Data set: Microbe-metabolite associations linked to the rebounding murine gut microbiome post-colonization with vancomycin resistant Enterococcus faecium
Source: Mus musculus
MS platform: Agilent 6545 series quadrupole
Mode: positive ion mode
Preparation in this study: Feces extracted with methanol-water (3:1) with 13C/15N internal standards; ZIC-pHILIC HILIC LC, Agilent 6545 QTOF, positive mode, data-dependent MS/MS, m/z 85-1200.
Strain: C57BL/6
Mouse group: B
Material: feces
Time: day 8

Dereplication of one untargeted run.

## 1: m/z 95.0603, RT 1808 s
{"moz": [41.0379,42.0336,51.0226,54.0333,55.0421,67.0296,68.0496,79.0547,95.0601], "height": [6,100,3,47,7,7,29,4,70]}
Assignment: The ion is C5H7N2+.
Assigned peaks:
  41.0379 = C3H5+
  42.0336 = C2H4N+
  54.0333 = C3H4N+
  67.0296 = C3H3N2+
  68.0496 = C4H6N+
  95.0601 = precursor

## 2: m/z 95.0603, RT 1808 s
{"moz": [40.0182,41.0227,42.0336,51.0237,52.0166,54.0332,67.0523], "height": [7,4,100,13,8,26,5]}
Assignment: Likely formula C5H6N2 ([M+H]+, ion C5H7N2+).
Assigned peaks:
  40.0182 = C2H2N+
  42.0336 = C2H4N+
  51.0237 = C4H3+
  54.0332 = C3H4N+
Chance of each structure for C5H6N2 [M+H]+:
  2-methylpyrazine, Cc1cnccn1 18%
  Glutaronitrile, N#CCCCC#N 8%
  2-methylpyrimidine, Cc1ncccn1 5%
  other 69%

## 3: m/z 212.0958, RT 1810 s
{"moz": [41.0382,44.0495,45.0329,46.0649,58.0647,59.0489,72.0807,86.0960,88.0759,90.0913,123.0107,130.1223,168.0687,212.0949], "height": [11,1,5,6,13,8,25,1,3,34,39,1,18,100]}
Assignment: The ion is C7H18NO4S+. Likely class: Organic sulfonic acids and derivatives.
Assigned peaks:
  41.0382 = C3H5+
  45.0329 = C2H5O+
  46.0649 = C2H8N+
  58.0647 = C3H8N+
  59.0489 = C3H7O+
  72.0807 = C4H10N+
  88.0759 = C4H10NO+
  90.0913 = C4H12NO+
  123.0107 = C3H7O3S+
  168.0687 = C5H14NO3S+
  212.0949 = precursor

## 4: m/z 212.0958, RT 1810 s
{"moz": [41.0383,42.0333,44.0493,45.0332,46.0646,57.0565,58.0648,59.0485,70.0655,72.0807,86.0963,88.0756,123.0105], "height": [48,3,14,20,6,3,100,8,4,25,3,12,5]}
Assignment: The ion is C7H18NO4S+. Likely class: Organic sulfonic acids and derivatives.
Assigned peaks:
  41.0383 = C3H5+
  44.0493 = C2H6N+
  45.0332 = C2H5O+
  46.0646 = C2H8N+
  58.0648 = C3H8N+
  59.0485 = C3H7O+
  72.0807 = C4H10N+
  88.0756 = C4H10NO+
  123.0105 = C3H7O3S+

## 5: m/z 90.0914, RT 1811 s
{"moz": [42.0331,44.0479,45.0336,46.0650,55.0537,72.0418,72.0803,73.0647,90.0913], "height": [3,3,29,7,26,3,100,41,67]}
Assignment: The ion is C4H12NO+. Likely class: Organonitrogen compounds. Possibly formed in the source.
Assigned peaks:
  45.0336 = C2H5O+
  46.0650 = C2H8N+
  55.0537 = C4H7+
  72.0803 = C4H10N+
  73.0647 = C4H9O+
  90.0913 = precursor

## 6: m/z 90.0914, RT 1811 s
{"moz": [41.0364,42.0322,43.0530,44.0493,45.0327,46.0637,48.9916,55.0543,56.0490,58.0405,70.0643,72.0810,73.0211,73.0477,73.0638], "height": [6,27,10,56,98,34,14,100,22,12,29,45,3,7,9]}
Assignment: The ion is C4H12NO+. Possibly formed in the source.
Assigned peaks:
  44.0493 = C2H6N+
  45.0327 = C2H5O+
  55.0543 = C4H7+
  56.0490 = C3H6N+
  72.0810 = C4H10N+
  73.0638 = C4H9O+

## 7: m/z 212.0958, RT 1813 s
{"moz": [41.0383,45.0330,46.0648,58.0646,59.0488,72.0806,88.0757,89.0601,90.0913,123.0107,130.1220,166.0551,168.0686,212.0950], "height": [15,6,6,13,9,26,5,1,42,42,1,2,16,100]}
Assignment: The ion is C7H18NO4S+. Likely class: Organic sulfonic acids and derivatives.
Assigned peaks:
  41.0383 = C3H5+
  45.0330 = C2H5O+
  46.0648 = C2H8N+
  58.0646 = C3H8N+
  59.0488 = C3H7O+
  72.0806 = C4H10N+
  88.0757 = C4H10NO+
  90.0913 = C4H12NO+
  123.0107 = C3H7O3S+
  168.0686 = C5H14NO3S+
  212.0950 = precursor

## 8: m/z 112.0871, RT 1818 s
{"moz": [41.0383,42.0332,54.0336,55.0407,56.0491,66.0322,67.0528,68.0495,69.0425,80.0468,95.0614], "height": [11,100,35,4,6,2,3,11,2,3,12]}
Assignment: Likely formula C5H9N3 ([M+H]+, ion C5H10N3+).
Assigned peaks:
  41.0383 = C3H5+
  42.0332 = C2H4N+
  54.0336 = C3H4N+
  56.0491 = C3H6N+
  68.0495 = C4H6N+

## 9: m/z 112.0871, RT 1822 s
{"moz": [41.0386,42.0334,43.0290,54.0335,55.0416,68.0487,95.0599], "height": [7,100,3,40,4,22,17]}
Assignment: Likely formula C5H9N3 ([M+H]+, ion C5H10N3+).
Assigned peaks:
  41.0386 = C3H5+
  42.0334 = C2H4N+
  54.0335 = C3H4N+
  68.0487 = C4H6N+
  95.0599 = C5H7N2+

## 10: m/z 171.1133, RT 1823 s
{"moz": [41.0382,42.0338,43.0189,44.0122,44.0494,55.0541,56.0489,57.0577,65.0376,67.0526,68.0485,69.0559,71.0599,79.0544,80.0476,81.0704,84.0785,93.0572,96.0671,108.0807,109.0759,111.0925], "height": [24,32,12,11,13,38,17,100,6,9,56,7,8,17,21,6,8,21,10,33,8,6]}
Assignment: The ion is C8H15N2O2+.
Assigned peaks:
  41.0382 = C3H5+
  42.0338 = C2H4N+
  44.0122 = CH2NO+
  44.0494 = C2H6N+
  55.0541 = C4H7+
  56.0489 = C3H6N+
  65.0376 = C5H5+
  68.0485 = C4H6N+
  71.0599 = C3H7N2+
  79.0544 = C6H7+
  81.0704 = C6H9+
  93.0572 = C6H7N+•
  108.0807 = C7H10N+
  109.0759 = C6H9N2+

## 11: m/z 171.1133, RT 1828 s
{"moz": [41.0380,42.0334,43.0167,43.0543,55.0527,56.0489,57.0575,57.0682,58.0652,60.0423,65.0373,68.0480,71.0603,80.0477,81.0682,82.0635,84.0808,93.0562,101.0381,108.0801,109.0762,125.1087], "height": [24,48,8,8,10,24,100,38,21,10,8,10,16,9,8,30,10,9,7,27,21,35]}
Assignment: Likely formula C8H14N2O2 ([M+H]+, ion C8H15N2O2+).
Assigned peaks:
  41.0380 = C3H5+
  42.0334 = C2H4N+
  43.0543 = C3H7+
  56.0489 = C3H6N+
  58.0652 = C3H8N+
  71.0603 = C3H7N2+
  84.0808 = C5H10N+
  108.0801 = C7H10N+
  109.0762 = C6H9N2+

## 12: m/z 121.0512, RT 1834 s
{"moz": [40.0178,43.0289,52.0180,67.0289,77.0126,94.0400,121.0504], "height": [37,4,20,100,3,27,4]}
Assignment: Neutral formula C5H4N4 ([M+H]+); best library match Purine, SMILES [nH]1cnc2cncnc12. Class: Imidazopyrimidines.
Assigned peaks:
  40.0178 = C2H2N+
  52.0180 = C3H2N+
  67.0289 = C3H3N2+
  94.0400 = C4H4N3+
  121.0504 = precursor

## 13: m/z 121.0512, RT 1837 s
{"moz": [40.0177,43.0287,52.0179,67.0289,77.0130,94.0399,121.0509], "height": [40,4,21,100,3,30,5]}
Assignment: [M+H]+, C5H4N4, c1ncc2nc[nH]c2n1, Purine [level 2]. Belongs to Organoheterocyclic compounds / Imidazopyrimidines.
Assigned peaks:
  40.0177 = C2H2N+
  52.0179 = C3H2N+
  67.0289 = C3H3N2+
  94.0399 = C4H4N3+
  121.0509 = precursor

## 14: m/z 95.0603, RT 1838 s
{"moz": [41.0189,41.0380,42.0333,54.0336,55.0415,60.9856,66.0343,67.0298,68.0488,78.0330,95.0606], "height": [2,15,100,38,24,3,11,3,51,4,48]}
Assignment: The ion is C5H7N2+.
Assigned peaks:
  41.0380 = C3H5+
  42.0333 = C2H4N+
  54.0336 = C3H4N+
  66.0343 = C4H4N+
  68.0488 = C4H6N+
  95.0606 = precursor

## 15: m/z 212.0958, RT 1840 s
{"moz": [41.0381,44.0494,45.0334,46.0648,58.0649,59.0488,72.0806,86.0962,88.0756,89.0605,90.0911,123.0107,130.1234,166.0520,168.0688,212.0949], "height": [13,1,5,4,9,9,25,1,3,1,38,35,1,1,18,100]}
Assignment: The ion is C7H18NO4S+. Likely class: Organic sulfonic acids and derivatives.
Assigned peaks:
  41.0381 = C3H5+
  45.0334 = C2H5O+
  46.0648 = C2H8N+
  58.0649 = C3H8N+
  59.0488 = C3H7O+
  72.0806 = C4H10N+
  88.0756 = C4H10NO+
  90.0911 = C4H12NO+
  123.0107 = C3H7O3S+
  168.0688 = C5H14NO3S+
  212.0949 = precursor

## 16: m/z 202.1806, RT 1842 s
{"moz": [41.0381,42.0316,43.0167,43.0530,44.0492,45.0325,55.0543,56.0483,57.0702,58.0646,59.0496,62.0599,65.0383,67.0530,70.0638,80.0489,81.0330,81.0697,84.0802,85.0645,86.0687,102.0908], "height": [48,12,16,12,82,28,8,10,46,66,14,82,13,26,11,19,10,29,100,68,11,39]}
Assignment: Level 2: 4-Hydroxy-1-(2-hydroxyethyl)-2,2,6,6-tetramethylpiperidine | C11H23NO2 | [M+H]+ | CC1(C)CC(O)CC(C)(C)N1CCO.
Assigned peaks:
  41.0381 = C3H5+
  44.0492 = C2H6N+
  45.0325 = C2H5O+
  55.0543 = C4H7+
  57.0702 = C4H9+
  58.0646 = C3H8N+
  59.0496 = C3H7O+
  62.0599 = C2H8NO+
  65.0383 = C5H5+
  81.0697 = C6H9+
  84.0802 = C5H10N+ tetrahydropyridinium (piperidine type)
  85.0645 = C5H9O+
  102.0908 = C5H12NO+

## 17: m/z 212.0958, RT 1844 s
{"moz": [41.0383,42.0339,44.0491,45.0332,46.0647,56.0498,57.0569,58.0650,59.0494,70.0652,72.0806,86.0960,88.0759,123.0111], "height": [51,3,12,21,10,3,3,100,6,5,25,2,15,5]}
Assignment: The ion is C7H18NO4S+. Likely class: Organic sulfonic acids and derivatives.
Assigned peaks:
  41.0383 = C3H5+
  44.0491 = C2H6N+
  45.0332 = C2H5O+
  46.0647 = C2H8N+
  58.0650 = C3H8N+
  59.0494 = C3H7O+
  70.0652 = C4H8N+
  72.0806 = C4H10N+
  88.0759 = C4H10NO+
  123.0111 = C3H7O3S+

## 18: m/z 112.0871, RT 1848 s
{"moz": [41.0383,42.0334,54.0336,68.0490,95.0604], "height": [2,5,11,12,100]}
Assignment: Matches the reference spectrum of Histamine. Formula C5H9N3, ion [M+H]+, structure NCCc1c[nH]cn1. Compound class: Organonitrogen compounds.
Assigned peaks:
  41.0383 = C3H5+
  42.0334 = C2H4N+
  54.0336 = C3H4N+
  68.0490 = C4H6N+
  95.0604 = C5H7N2+

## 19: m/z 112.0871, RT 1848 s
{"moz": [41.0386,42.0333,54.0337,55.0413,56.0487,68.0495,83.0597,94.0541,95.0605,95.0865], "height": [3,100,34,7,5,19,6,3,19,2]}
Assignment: Likely formula C5H9N3 ([M+H]+, ion C5H10N3+).
Assigned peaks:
  42.0333 = C2H4N+
  54.0337 = C3H4N+
  56.0487 = C3H6N+
  68.0495 = C4H6N+
  83.0597 = C4H7N2+
  95.0605 = C5H7N2+

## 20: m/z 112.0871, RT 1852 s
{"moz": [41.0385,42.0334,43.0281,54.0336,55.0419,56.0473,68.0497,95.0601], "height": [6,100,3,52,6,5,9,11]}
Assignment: Likely formula C5H9N3 ([M+H]+, ion C5H10N3+).
Assigned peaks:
  41.0385 = C3H5+
  42.0334 = C2H4N+
  54.0336 = C3H4N+
  68.0497 = C4H6N+
  95.0601 = C5H7N2+

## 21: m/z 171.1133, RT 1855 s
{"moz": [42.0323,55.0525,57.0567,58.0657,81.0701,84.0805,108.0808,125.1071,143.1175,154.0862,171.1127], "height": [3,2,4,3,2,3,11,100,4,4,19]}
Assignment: Likely formula C8H14N2O2 ([M+H]+, ion C8H15N2O2+). Likely class: Carboxylic acids and derivatives.
Assigned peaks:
  108.0808 = C7H10N+
  125.1071 = C7H13N2+
  154.0862 = C8H12NO2+
  171.1127 = precursor

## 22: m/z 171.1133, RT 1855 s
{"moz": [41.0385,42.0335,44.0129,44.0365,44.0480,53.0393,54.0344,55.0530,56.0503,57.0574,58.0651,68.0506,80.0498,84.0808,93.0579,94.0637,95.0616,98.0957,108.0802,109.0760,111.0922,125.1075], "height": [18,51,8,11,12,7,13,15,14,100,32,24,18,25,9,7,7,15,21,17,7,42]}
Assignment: Likely formula C8H14N2O2 ([M+H]+, ion C8H15N2O2+).
Assigned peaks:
  41.0385 = C3H5+
  42.0335 = C2H4N+
  44.0129 = CH2NO+
  53.0393 = C4H5+
  54.0344 = C3H4N+
  56.0503 = C3H6N+
  58.0651 = C3H8N+
  80.0498 = C5H6N+
  84.0808 = C5H10N+
  98.0957 = C6H12N+
  108.0802 = C7H10N+
  109.0760 = C6H9N2+
  111.0922 = C6H11N2+
  125.1075 = C7H13N2+

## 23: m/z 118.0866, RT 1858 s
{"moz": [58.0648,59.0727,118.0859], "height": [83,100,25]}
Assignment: The ion is C5H12NO2+. Likely class: Carboxylic acids and derivatives.
Assigned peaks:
  58.0648 = C3H8N+
  118.0859 = precursor

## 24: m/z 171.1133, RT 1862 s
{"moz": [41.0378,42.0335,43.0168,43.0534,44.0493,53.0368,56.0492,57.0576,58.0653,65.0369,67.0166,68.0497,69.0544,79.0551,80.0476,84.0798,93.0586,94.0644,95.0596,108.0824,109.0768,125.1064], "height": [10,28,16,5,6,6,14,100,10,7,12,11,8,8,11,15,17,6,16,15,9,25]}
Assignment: Likely formula C8H14N2O2 ([M+H]+, ion C8H15N2O2+).
Assigned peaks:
  41.0378 = C3H5+
  42.0335 = C2H4N+
  43.0168 = C2H3O+
  43.0534 = C3H7+
  44.0493 = C2H6N+
  56.0492 = C3H6N+
  58.0653 = C3H8N+
  68.0497 = C4H6N+
  84.0798 = C5H10N+
  95.0596 = C5H7N2+
  125.1064 = C7H13N2+
